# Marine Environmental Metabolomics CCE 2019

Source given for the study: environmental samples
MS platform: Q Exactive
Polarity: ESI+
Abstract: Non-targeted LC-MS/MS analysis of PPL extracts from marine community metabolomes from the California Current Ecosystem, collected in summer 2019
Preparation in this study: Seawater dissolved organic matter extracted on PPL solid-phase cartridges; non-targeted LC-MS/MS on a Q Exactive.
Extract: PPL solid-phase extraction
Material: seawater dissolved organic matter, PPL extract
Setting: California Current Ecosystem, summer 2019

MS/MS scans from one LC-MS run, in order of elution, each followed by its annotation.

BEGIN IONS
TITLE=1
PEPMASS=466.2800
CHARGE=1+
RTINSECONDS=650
79.0549 32 C6H7+
81.0705 32 C6H9+
85.0291 20
91.0548 71 C7H7+
93.0704 44 C7H9+
95.0861 32 C7H11+
105.0704 54 C8H9+
107.0859 28 C8H11+
109.1016 39 C8H13+
117.0702 83 C9H9+
119.0858 52 C9H11+
121.1015 21 C9H13+
129.0701 71 C10H9+
131.0857 80 C10H11+
133.1013 42 C10H13+
135.1169 16 C10H15+
143.0856 59 C11H11+
145.0497 33
145.1013 45 C11H13+
147.1169 34 C11H15+
157.0651 19
157.1013 68 C12H13+
159.1172 21 C12H15+
171.1169 58 C13H15+
173.1326 50 C13H17+
185.1325 22 C14H17+
199.1486 20 C15H19+
213.1639 100 C16H21+
END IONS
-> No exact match. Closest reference: Gelomulide O, CC(=O)OC1CC(OC(C)=O)C2(C)C(CCC34OC3C3=C(C)C(=O)OC3CC42)C1(C)C ([M+NH4]+ 450.2486), shifted by +16.0313 (+CH4). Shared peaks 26, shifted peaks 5. So [M+NH4]+ of C25H36O7. Treat the relationship as a lead only.

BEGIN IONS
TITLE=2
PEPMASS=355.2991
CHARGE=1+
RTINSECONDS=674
81.0705 72 C6H9+
93.0704 50 C7H9+
95.0860 65 C7H11+
105.0704 43 C8H9+
107.0859 82 C8H11+
109.1016 100 C8H13+
119.0859 61 C9H11+
121.1015 77 C9H13+
123.1171 37 C9H15+
125.0963 30
133.1013 49 C10H13+
135.1169 49 C10H15+
145.1014 46 C11H13+
147.1169 52 C11H15+
149.1325 27 C11H17+
157.1013 23 C12H13+
159.1170 67 C12H15+
161.1326 49 C12H17+
173.1325 45 C13H17+
175.1485 28 C13H19+
185.1324 22 C14H17+
187.1486 22 C14H19+
199.1485 21 C15H19+
201.1637 27 C15H21+
213.1640 25 C16H21+
215.1796 57 C16H23+
337.2885 31
355.2996 79 precursor
END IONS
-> Level 3: related to the [M+H-H2O]+ ion of Agatholal, C=C1CCC2C(C)(C=O)CCCC2(C)C1CCC(C)=CCO, with +C5H8 (+68.0626 Da). (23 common, 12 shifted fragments) Ion formula C25H39O+. The scaffold is a hypothesis.

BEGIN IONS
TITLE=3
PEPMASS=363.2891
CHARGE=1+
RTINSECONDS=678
81.0706 4 C6H9+
83.0861 2
93.0704 3
95.0859 4
105.0701 2
107.0859 5 C8H11+
109.1017 3
119.0859 5 C9H11+
121.1012 4
133.1013 5 C10H13+
135.0804 2
135.1171 5 C10H15+
145.1011 2
147.1170 6 C11H15+
149.0230 4
149.0963 4 C10H13O+
149.1326 2
151.1114 3
159.1170 2
161.1328 5 C12H17+
163.1117 8 C11H15O+
173.1326 2
175.1480 5 C13H19+
177.1273 2
191.1431 3
303.2683 15 C21H35O+ loss of C2H4O2
331.2631 100 C22H35O2+ loss of CH4O
363.2879 3 precursor
END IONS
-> The ion is C23H39O3+. Estimated probability 1.00.

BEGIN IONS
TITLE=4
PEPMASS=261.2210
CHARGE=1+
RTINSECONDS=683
78.0125 2
81.0704 5 C6H9+
83.0860 5 C6H11+
93.0706 4
95.0861 4 C7H11+
105.0704 4 C8H9+
107.0860 3
116.1086 2
121.1015 6 C9H13+
133.1014 3
135.0807 6 C9H11O+
137.0963 9 C9H13O+
145.1011 4 C11H13+
147.1176 4
149.0607 3
149.0962 100 C10H13O+
163.1116 3
191.1083 3
201.1273 3
205.1216 3
215.1049 3
243.1382 5
243.2107 4
261.2216 28 precursor
END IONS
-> The ion is C18H29O+. Estimated probability 0.99.

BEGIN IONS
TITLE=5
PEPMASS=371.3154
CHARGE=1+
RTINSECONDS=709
79.0547 20 C6H7+
81.0705 24 C6H9+
83.0498 21 C5H7O+
86.1229 9
93.0702 17 C7H9+
95.0862 19 C7H11+
101.0601 64 C5H9O2+
107.0859 14 C8H11+
109.1015 51 C8H13+
111.0443 59 C6H7O2+
119.0858 16 C9H11+
121.1012 17 C9H13+
123.1171 10 C9H15+
129.0549 100 C6H9O3+
133.1012 13 C10H13+
139.8777 11
145.1011 10 C11H13+
147.0653 96 C6H11O4+
147.1174 13 C11H15+
159.1168 16 C12H15+
161.1321 10 C12H17+
208.9065 9
245.1546 18
294.0534 27
316.8220 9
353.2865 10
368.3128 10
END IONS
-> Likely formula C22H42O4 ([M+H]+, ion C22H43O4+). Class: Fatty Acyls. Estimated probability 1.00.
Ranked candidates for C22H42O4 [M+H]+: Dioctyl adipate, CCCCCCCCOC(=O)CCCCC(=O)OCCCCCCCC 0.28; Di(2-ethylhexyl) adipate, CCCCC(CC)COC(=O)CCCCC(=O)OCC(CC)CCCC 0.16; 6-hexadecoxy-6-oxohexanoic acid, CCCCCCCCCCCCCCCCOC(=O)CCCCC(=O)O 0.03; bis(3-ethylhexan-3-yl) hexanedioate, CCCC(CC)(CC)OC(=O)CCCCC(=O)OC(CC)(CC)CCC 0.03; not listed 0.50
